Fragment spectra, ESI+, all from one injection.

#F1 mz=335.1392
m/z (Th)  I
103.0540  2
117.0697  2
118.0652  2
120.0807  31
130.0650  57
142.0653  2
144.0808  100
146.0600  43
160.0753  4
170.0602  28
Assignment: The ion is C20H19N2O3+. Retention time: 4.7 min.
Peaks:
120.0807 C8H10N+
130.0650 C9H8N+
144.0808 C10H10N+ (loss of C10H9NO3)
146.0600 C9H8NO+ (loss of C11H11NO2)
170.0602 C11H8NO+ (loss of C9H11NO2)

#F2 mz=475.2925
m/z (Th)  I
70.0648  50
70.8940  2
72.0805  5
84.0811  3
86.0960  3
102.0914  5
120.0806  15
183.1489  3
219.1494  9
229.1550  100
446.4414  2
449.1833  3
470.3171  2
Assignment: The ion is C25H39N4O5+. Retention time: 4.7 min.
Peaks:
70.0648 C4H8N+
72.0805 C4H10N+
102.0914 C5H12NO+
120.0806 C8H10N+
219.1494 C13H19N2O+
229.1550 C11H21N2O3+

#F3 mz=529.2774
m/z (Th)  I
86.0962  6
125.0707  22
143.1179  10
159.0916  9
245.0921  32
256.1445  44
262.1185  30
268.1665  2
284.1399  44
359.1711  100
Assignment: Likely formula C26H36N6O6 ([M+H]+, ion C26H37N6O6+). Retention time: 4.7 min.
Chance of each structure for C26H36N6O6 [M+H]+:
CCC(C)C(NC(=O)CN)C(=O)N1CCCC1C(=O)NC(Cc1c[nH]c2ccccc12)C(=O)NCC(=O)O (in silico), p=0.07
CC(C)CC(NC(=O)CN)C(=O)N1CCCC1C(=O)NC(Cc1c[nH]c2ccccc12)C(=O)NCC(=O)O (in silico), p=0.07
none of these, p=0.86
Peaks:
86.0962 C5H12N+
125.0707 C6H9N2O+
143.1179 C7H15N2O+
159.0916 C10H11N2+
245.0921 C13H13N2O3+
256.1445 C15H18N3O+
262.1185 C13H16N3O3+
284.1399 C16H18N3O2+
359.1711 C18H23N4O4+ (loss of C8H14N2O2)

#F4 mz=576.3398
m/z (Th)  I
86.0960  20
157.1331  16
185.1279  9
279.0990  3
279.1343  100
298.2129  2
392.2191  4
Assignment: Likely formula C29H45N5O7 ([M+H]+, ion C29H46N5O7+). Retention time: 4.8 min.
Peaks:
86.0960 C5H12N+
157.1331 C8H17N2O+
185.1279 C9H17N2O2+
279.1343 C14H19N2O4+

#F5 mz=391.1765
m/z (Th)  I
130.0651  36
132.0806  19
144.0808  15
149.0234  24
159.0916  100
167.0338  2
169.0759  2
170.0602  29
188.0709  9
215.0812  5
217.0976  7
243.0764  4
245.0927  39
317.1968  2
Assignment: Level 2: H-trp-trp-oh | C22H22N4O3 | [M+H]+ | [nH]1cc(CC(NC(=O)C(N)Cc2c[nH]c3ccccc23)C(=O)O)c2ccccc12. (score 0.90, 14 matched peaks). Retention time: 4.9 min.
Peaks:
130.0651 C9H8N+ indolylmethyl (quinolinium)
132.0806 C9H10N+ from *Cc1c[nH]c2ccccc12
144.0808 C10H10N+
149.0234 C8H5O3+
159.0916 C10H11N2+ tryptophan immonium
170.0602 C11H8NO+
188.0709 C11H10NO2+ from *C(Cc1c[nH]c2ccccc12)C(=O)O
215.0812 C12H11N2O2+ (loss of C10H12N2O)
217.0976 C12H13N2O2+ (loss of C10H10N2O)
243.0764 C13H11N2O3+ (loss of C9H12N2)
245.0927 C13H13N2O3+ (loss of C9H10N2)

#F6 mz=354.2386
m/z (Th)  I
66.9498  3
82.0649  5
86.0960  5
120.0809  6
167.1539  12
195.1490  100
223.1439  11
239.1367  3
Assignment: Likely formula C18H31N3O4 ([M+H]+, ion C18H32N3O4+). Retention time: 4.9 min.
Peaks:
82.0649 C5H8N+
86.0960 C5H12N+
120.0809 C8H10N+
167.1539 C10H19N2+ (loss of C8H13NO4)
195.1490 C11H19N2O+ (loss of C7H13NO3)
223.1439 C12H19N2O2+ (loss of C6H13NO2)

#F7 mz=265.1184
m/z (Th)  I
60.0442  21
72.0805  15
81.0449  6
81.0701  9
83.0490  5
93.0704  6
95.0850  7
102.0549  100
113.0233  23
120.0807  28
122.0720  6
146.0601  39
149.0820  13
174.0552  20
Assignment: Likely formula C13H16N2O4 ([M+H]+, ion C13H17N2O4+). Retention time: 4.9 min.
Peaks:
60.0442 C2H6NO+
72.0805 C4H10N+ (loss of C9H7NO4)
81.0449 C4H5N2+ (loss of C9H12O4)
81.0701 C6H9+ (loss of C7H8N2O4)
83.0490 C5H7O+ (loss of C8H10N2O3)
93.0704 C7H9+ (loss of C6H8N2O4)
95.0850 C7H11+ (loss of C6H6N2O4)
102.0549 C4H8NO2+ (loss of C9H9NO2)
113.0233 C5H5O3+ (loss of C8H12N2O)
120.0807 C8H10N+ (loss of C5H7NO4)
146.0601 C9H8NO+ (loss of C4H9NO3)
174.0552 C10H8NO2+ (loss of C3H9NO2)

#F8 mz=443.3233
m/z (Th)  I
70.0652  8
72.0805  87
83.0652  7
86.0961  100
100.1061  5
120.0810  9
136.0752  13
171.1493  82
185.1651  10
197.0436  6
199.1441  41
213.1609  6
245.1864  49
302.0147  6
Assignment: Likely formula C22H42N4O5 ([M+H]+, ion C22H43N4O5+). Retention time: 4.9 min.
Peaks:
70.0652 C4H8N+
72.0805 C4H10N+
86.0961 C5H12N+
120.0810 C8H10N+
136.0752 C8H10NO+
171.1493 C9H19N2O+
185.1651 C10H21N2O+
197.0436 C9H9O5+
199.1441 C10H19N2O2+
245.1864 C12H25N2O3+ (loss of C10H18N2O2)

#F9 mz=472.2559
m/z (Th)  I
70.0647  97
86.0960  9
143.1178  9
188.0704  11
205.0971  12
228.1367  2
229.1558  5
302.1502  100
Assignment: Likely formula C24H33N5O5 ([M+H]+, ion C24H34N5O5+). Retention time: 4.9 min.
Chance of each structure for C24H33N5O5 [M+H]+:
CCC(C)C(NC(=O)CN)C(=O)N1CCCC1C(=O)NC(Cc1c[nH]c2ccccc12)C(=O)O (in silico), p=0.13
CC(C)CC(NC(=O)CN)C(=O)N1CCCC1C(=O)NC(Cc1c[nH]c2ccccc12)C(=O)O (in silico), p=0.09
none of these, p=0.78
Peaks:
70.0647 C4H8N+
86.0960 C5H12N+
143.1178 C7H15N2O+
188.0704 C11H10NO2+
205.0971 C11H13N2O2+
302.1502 C16H20N3O3+ (loss of C8H14N2O2)

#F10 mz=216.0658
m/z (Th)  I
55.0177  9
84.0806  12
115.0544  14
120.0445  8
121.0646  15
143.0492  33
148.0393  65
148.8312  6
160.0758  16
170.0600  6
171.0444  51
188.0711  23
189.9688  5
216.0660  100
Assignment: The ion is C12H10NO3+. Retention time: 4.9 min.
Peaks:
55.0177 C3H3O+ (loss of C9H7NO2)
115.0544 C9H7+ (loss of C3H3NO3)
120.0445 C7H6NO+ (loss of C5H4O2)
143.0492 C10H7O+ (loss of C2H3NO2)
148.0393 C8H6NO2+ (loss of C4H4O)
160.0758 C10H10NO+ (loss of C2O2)
170.0600 C11H8NO+ (loss of CH2O2)
171.0444 C11H7O2+ (loss of CH3NO)
188.0711 C11H10NO2+ (loss of CO)
216.0660 C12H10NO3+ precursor

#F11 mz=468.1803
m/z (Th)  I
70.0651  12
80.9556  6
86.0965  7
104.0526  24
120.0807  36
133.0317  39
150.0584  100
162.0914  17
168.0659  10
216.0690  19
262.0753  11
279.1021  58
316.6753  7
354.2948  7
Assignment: Likely formula C21H29N3O7S ([M+H]+, ion C21H30N3O7S+). Retention time: 5.0 min.
Chance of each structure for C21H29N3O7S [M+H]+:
CSCCC(NC(=O)CCC(NC(=O)C(Cc1ccccc1)NC(C)=O)C(=O)O)C(=O)O (in silico), p=0.22
none of these, p=0.78
Peaks:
70.0651 C4H8N+
86.0965 C5H12N+
104.0526 C4H10NS+
120.0807 C8H10N+
133.0317 C5H9O2S+
150.0584 C5H12NO2S+
162.0914 C10H12NO+
168.0659 C8H10NO3+
216.0690 C9H14NO3S+
262.0753 C10H16NO5S+
279.1021 C18H15O3+ (loss of C3H15N3O4S)

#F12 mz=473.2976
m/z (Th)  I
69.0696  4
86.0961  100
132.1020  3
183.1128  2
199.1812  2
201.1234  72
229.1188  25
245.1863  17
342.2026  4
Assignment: Likely formula C22H40N4O7 ([M+H]+, ion C22H41N4O7+). Retention time: 5.0 min.
Peaks:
69.0696 C5H9+
86.0961 C5H12N+
201.1234 C9H17N2O3+
229.1188 C10H17N2O4+
245.1863 C12H25N2O3+
342.2026 C16H28N3O5+ (loss of C6H13NO2)

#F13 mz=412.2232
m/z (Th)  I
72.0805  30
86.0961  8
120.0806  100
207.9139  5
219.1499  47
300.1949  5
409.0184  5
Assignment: Likely formula C23H29N3O4 ([M+H]+, ion C23H30N3O4+). Retention time: 5.0 min.
Chance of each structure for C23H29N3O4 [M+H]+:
Val-Phe-Phe, CC(C)C(N)C(=O)NC(Cc1ccccc1)C(=O)NC(Cc1ccccc1)C(=O)O, p=0.30
Phe-Val-Phe, CC(C)C(NC(=O)C(N)Cc1ccccc1)C(=O)NC(Cc1ccccc1)C(=O)O, p=0.04
none of these, p=0.66
Peaks:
72.0805 C4H10N+
86.0961 C5H12N+
120.0806 C8H10N+
219.1499 C13H19N2O+ (loss of C10H11NO3)
300.1949 C19H26NO2+ (loss of C4H4N2O2)

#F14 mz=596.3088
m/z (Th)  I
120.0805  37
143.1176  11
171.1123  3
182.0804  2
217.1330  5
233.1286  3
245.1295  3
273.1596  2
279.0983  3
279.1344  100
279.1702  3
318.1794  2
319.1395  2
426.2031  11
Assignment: Likely formula C31H41N5O7 ([M+H]+, ion C31H42N5O7+). Retention time: 5.0 min.
Chance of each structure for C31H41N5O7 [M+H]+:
CCC(C)C(NC(=O)CN)C(=O)NC(Cc1ccccc1)C(=O)N1CCCC1C(=O)NC(Cc1ccc(O)cc1)C(=O)O (in silico), p=0.10
none of these, p=0.90
Peaks:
120.0805 C8H10N+
143.1176 C7H15N2O+
217.1330 C13H17N2O+
279.1344 C14H19N2O4+
426.2031 C23H28N3O5+ (loss of C8H14N2O2)

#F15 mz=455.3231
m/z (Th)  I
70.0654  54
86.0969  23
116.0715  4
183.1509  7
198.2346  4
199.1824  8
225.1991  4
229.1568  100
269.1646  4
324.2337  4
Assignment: Likely formula C23H42N4O5 ([M+H]+, ion C23H43N4O5+). Class: Polypeptides. Retention time: 5.1 min.
Peaks:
70.0654 C4H8N+
86.0969 C5H12N+
229.1568 C14H19N3+•

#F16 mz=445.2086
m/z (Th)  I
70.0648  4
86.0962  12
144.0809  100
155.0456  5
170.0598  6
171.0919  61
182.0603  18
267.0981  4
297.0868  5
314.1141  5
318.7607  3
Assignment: Likely formula C22H28N4O6 ([M+H]+, ion C22H29N4O6+). Retention time: 5.1 min.
Peaks:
86.0962 C5H12N+
144.0809 C10H10N+
155.0456 C6H7N2O3+
170.0598 C11H8NO+
171.0919 C11H11N2+
182.0603 C12H8NO+
267.0981 C12H15N2O5+ (loss of C10H14N2O)
297.0868 C16H13N2O4+ (loss of C6H16N2O2)
314.1141 C16H16N3O4+ (loss of C6H13NO2)

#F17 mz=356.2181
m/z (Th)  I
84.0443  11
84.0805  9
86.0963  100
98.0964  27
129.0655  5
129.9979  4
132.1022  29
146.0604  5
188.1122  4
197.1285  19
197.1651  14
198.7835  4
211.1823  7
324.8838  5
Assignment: The ion is C17H30N3O5+. Retention time: 5.1 min.
Peaks:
84.0443 C4H6NO+
84.0805 C5H10N+
86.0963 C5H12N+
98.0964 C6H12N+
129.0655 C5H9N2O2+
132.1022 C6H14NO2+
146.0604 C9H8NO+
197.1285 C10H17N2O2+ (loss of C7H13NO3)
197.1651 C11H21N2O+ (loss of C6H9NO4)

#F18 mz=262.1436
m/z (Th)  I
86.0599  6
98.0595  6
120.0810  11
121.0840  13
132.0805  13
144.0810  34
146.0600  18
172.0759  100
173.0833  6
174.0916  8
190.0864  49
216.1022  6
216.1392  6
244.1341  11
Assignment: Likely formula C15H19NO3 ([M+H]+, ion C15H20NO3+). Retention time: 5.2 min.
Peaks:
86.0599 C4H8NO+ (loss of C11H12O2)
98.0595 C5H8NO+ (loss of C10H12O2)
120.0810 C8H10N+ (loss of C7H10O3)
132.0805 C9H10N+ (loss of C6H10O3)
144.0810 C10H10N+ (loss of C5H10O3)
146.0600 C9H8NO+ (loss of C6H12O2)
172.0759 C11H10NO+ (loss of C4H10O2)
174.0916 C11H12NO+ (loss of C4H8O2)
190.0864 C11H12NO2+ (loss of C4H8O)
216.1022 C13H14NO2+ (loss of C2H6O)

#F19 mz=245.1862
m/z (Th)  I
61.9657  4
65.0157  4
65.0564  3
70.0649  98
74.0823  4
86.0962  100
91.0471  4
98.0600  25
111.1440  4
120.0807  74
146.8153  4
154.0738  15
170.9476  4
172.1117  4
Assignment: Likely formula C12H24N2O3 ([M+H]+, ion C12H25N2O3+). Retention time: 5.2 min.
Chance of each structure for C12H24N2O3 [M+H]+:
Isoleucylisoleucine, CCC(C)C(N)C(=O)NC(C(=O)O)C(C)CC, p=0.08
H-Leu-Ile-OH, CCC(C)C(NC(=O)C(N)CC(C)C)C(=O)O, p=0.06
Leucylleucine, CC(C)CC(N)C(=O)NC(CC(C)C)C(=O)O, p=0.05
H-Ile-Leu-OH, CCC(C)C(N)C(=O)NC(CC(C)C)C(=O)O, p=0.04
none of these, p=0.77
Peaks:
70.0649 C4H8N+ (loss of C8H17NO3)
86.0962 C5H12N+ (loss of C7H13NO3)
98.0600 C5H8NO+ (loss of C7H17NO2)
120.0807 C8H10N+ (loss of C4H15NO3)

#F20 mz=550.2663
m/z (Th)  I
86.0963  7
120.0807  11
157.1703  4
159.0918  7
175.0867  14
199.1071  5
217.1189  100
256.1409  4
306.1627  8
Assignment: Likely formula C29H35N5O6 ([M+H]+, ion C29H36N5O6+). Retention time: 5.2 min.
Chance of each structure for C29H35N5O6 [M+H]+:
CC(O)C(NC(=O)C1CCCN1C(=O)C(Cc1c[nH]c2ccccc12)NC(=O)C(N)Cc1ccccc1)C(=O)O (in silico), p=0.21
none of these, p=0.79
Peaks:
86.0963 C5H12N+
120.0807 C8H10N+
159.0918 C10H11N2+
175.0867 C10H11N2O+
199.1071 C9H15N2O3+
217.1189 C9H17N2O4+
256.1409 C10H18N5O3+

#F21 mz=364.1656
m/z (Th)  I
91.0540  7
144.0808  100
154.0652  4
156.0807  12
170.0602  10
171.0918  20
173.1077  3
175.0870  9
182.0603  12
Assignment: Likely formula C21H21N3O3 ([M+H]+, ion C21H22N3O3+). Retention time: 5.2 min.
Chance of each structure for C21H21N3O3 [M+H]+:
O=C(O)C(Cc1ccccc1)NC(=O)C1Cc2c([nH]c3ccccc23)CN1 (in silico), p=0.15
O=C(O)C(Cc1ccccc1)NC(=O)N1CCc2c([nH]c3ccccc23)C1, p=0.04
none of these, p=0.81
Peaks:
91.0540 C7H7+
144.0808 C10H10N+
154.0652 C11H8N+
156.0807 C11H10N+
170.0602 C11H8NO+ (loss of C10H14N2O2)
171.0918 C11H11N2+ (loss of C10H11NO3)
175.0870 C10H11N2O+ (loss of C11H11NO2)
182.0603 C12H8NO+ (loss of C9H14N2O2)

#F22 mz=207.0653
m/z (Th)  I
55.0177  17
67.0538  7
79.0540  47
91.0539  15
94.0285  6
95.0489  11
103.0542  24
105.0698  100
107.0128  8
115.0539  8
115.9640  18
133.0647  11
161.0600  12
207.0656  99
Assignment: The ion is C11H11O4+. Retention time: 5.2 min.
Peaks:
55.0177 C3H3O+ (loss of C8H8O3)
67.0538 C5H7+ (loss of C6H4O4)
79.0540 C6H7+ (loss of C5H4O4)
91.0539 C7H7+ (loss of C4H4O4)
95.0489 C6H7O+ (loss of C5H4O3)
103.0542 C8H7+ (loss of C3H4O4)
105.0698 C8H9+ (loss of C3H2O4)
115.0539 C9H7+ (loss of C2H4O4)
133.0647 C9H9O+ (loss of C2H2O3)
161.0600 C10H9O2+ (loss of CH2O2)
207.0656 C11H11O4+ precursor

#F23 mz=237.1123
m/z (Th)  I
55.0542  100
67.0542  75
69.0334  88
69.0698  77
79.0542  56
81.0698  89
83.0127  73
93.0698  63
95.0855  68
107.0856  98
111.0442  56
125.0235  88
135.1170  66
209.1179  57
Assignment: The ion is C13H17O4+. Retention time: 5.2 min.
Peaks:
55.0542 C4H7+ (loss of C9H10O4)
67.0542 C5H7+ (loss of C8H10O4)
69.0334 C4H5O+ (loss of C9H12O3)
69.0698 C5H9+ (loss of C8H8O4)
79.0542 C6H7+ (loss of C7H10O4)
81.0698 C6H9+ (loss of C7H8O4)
83.0127 C4H3O2+ (loss of C9H14O2)
93.0698 C7H9+ (loss of C6H8O4)
95.0855 C7H11+ (loss of C6H6O4)
107.0856 C8H11+ (loss of C5H6O4)
111.0442 C6H7O2+ (loss of C7H10O2)
125.0235 C6H5O3+ (loss of C7H12O)
135.1170 C10H15+ (loss of C3H2O4)
209.1179 C12H17O3+ (loss of CO)

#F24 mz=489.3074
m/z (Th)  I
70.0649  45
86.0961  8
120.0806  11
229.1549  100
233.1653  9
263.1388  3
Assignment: The ion is C26H41N4O5+. Class: Polypeptides. Retention time: 5.3 min.
Peaks:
70.0649 C4H8N+
86.0961 C5H12N+
120.0806 C8H10N+
229.1549 C11H21N2O3+
233.1653 C14H21N2O+

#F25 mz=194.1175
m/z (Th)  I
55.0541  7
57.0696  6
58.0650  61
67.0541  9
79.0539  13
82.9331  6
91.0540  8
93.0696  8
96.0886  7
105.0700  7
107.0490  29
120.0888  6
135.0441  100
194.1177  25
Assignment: The ion is C11H16NO2+. Retention time: 5.3 min.
Chance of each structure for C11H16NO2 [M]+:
(4-carboxyphenyl)methyl-trimethylazanium, C[N+](C)(C)Cc1ccc(C(=O)O)cc1, p=0.33
none of these, p=0.67
Peaks:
55.0541 C4H7+ (loss of C7H9NO2)
57.0696 C4H9+ (loss of C7H7NO2)
58.0650 C3H8N+ (loss of C8H8O2)
67.0541 C5H7+ (loss of C6H9NO2)
79.0539 C6H7+ (loss of C5H9NO2)
91.0540 C7H7+ (loss of C4H9NO2)
93.0696 C7H9+ (loss of C4H7NO2)
105.0700 C8H9+ (loss of C3H7NO2)
107.0490 C7H7O+ (loss of C4H9NO)
135.0441 C8H7O2+ (loss of C3H9N)
194.1177 C11H16NO2+ precursor

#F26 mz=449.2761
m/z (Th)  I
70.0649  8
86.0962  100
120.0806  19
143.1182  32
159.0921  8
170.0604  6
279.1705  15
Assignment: Likely formula C23H36N4O5 ([M+H]+, ion C23H37N4O5+). Retention time: 5.4 min.
Peaks:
70.0649 C4H8N+
86.0962 C5H12N+
120.0806 C8H10N+
143.1182 C7H15N2O+
159.0921 C10H11N2+
170.0604 C11H8NO+
279.1705 C15H23N2O3+ (loss of C8H14N2O2)

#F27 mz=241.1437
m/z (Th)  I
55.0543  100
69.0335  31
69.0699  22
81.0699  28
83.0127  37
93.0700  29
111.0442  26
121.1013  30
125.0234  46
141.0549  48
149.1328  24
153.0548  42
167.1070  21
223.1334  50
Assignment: Likely formula C13H20O4 ([M+H]+, ion C13H21O4+). Retention time: 5.4 min.
Chance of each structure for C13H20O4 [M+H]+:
Violapyrone L, Cc1c(O)cc(CCCC(O)C(C)C)oc1=O, p=0.11
Violapyrone F, Cc1c(O)cc(CCCCC(C)(C)O)oc1=O, p=0.04
none of these, p=0.85
Peaks:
55.0543 C4H7+ (loss of C9H14O4)
69.0335 C4H5O+ (loss of C9H16O3)
69.0699 C5H9+ (loss of C8H12O4)
81.0699 C6H9+ (loss of C7H12O4)
83.0127 C4H3O2+ (loss of C9H18O2)
93.0700 C7H9+ (loss of C6H12O4)
111.0442 C6H7O2+ (loss of C7H14O2)
121.1013 C9H13+ (loss of C4H8O4)
125.0234 C6H5O3+ (loss of C7H16O)
141.0549 C7H9O3+ (loss of C6H12O)
149.1328 C11H17+ (loss of C2H4O4)
153.0548 C8H9O3+ (loss of C5H12O)
167.1070 C10H15O2+ (loss of C3H6O2)
223.1334 C13H19O3+ (loss of H2O)

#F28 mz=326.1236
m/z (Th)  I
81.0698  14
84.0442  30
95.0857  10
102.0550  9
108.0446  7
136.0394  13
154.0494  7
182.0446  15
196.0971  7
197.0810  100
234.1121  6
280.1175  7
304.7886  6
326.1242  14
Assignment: Likely formula C15H19NO7 ([M+H]+, ion C15H20NO7+). Class: Carboxylic acids and derivatives. Retention time: 5.4 min.
Peaks:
81.0698 C6H9+
84.0442 C4H6NO+
95.0857 C7H11+
102.0550 C4H8NO2+
108.0446 C6H6NO+
136.0394 C7H6NO2+ (loss of C8H14O5)
154.0494 C7H8NO3+ (loss of C8H12O4)
182.0446 C8H8NO4+ (loss of C7H12O3)
196.0971 C10H14NO3+ (loss of C5H6O4)
197.0810 C10H13O4+ (loss of C5H7NO3)
234.1121 C13H16NO3+ (loss of C2H4O4)
280.1175 C14H18NO5+ (loss of CH2O2)
326.1242 C15H20NO7+ precursor

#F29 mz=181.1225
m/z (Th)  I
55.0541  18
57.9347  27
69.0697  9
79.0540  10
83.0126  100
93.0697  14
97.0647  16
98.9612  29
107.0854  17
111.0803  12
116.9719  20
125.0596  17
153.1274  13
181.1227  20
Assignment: The ion is C11H17O2+. Retention time: 5.4 min.
Peaks:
55.0541 C4H7+ (loss of C7H10O2)
69.0697 C5H9+ (loss of C6H8O2)
79.0540 C6H7+ (loss of C5H10O2)
83.0126 C4H3O2+ (loss of C7H14)
93.0697 C7H9+ (loss of C4H8O2)
97.0647 C6H9O+ (loss of C5H8O)
107.0854 C8H11+ (loss of C3H6O2)
111.0803 C7H11O+ (loss of C4H6O)
125.0596 C7H9O2+ (loss of C4H8)
153.1274 C10H17O+ (loss of CO)
181.1227 C11H17O2+ precursor

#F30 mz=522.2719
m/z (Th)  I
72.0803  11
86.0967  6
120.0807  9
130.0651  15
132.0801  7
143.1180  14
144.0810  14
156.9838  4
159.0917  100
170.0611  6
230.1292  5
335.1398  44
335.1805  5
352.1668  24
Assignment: Likely formula C28H35N5O5 ([M+H]+, ion C28H36N5O5+). Retention time: 5.4 min.
Chance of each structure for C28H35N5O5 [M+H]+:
CC(C)CC(N)C(=O)NCC(=O)NC(Cc1c[nH]c2ccccc12)C(=O)NC(Cc1ccccc1)C(=O)O (in silico), p=0.15
none of these, p=0.85
Peaks:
72.0803 C4H10N+
86.0967 C5H12N+
120.0807 C8H10N+
130.0651 C9H8N+
132.0801 C9H10N+
143.1180 C7H15N2O+
144.0810 C10H10N+
159.0917 C10H11N2+
230.1292 C13H16N3O+
335.1398 C20H19N2O3+ (loss of C8H17N3O2)

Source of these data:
Organism: Amycolatopsis japonicum
Instrument: Orbitrap ID-X
Preparation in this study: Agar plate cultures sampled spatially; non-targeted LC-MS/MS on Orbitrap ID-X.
Setting: agar plate
Study: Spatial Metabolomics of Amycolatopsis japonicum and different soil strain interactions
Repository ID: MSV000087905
